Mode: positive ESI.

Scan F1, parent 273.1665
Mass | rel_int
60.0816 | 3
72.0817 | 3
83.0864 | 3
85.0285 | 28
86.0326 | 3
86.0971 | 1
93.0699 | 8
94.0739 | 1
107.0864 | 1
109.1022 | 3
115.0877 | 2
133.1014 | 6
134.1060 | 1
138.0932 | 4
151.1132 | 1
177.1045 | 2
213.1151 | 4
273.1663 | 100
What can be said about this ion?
C12H26NaO5+; most likely C12H26O5 as [M+Na]+. No structure assigned. Likely class: Organooxygen compounds. Another ion of the same compound would help confirm this. Observed at 2.5 min.

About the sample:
Sample origin: Mus musculus
Instrument: Q-Exactive
Preparation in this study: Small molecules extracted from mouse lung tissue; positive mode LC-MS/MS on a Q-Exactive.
Genotype: LDLR knockout
Setting: On counter
Latitude and longitude as deposited: 32.84 N, 117.26 W
Treatment: air control
Method: positive mode LC-MS/MS, Q-Exactive
Material: lung tissue
Time: 6 weeks
Medium: high-fat diet
Study: Mouse Lung Tissue Extract
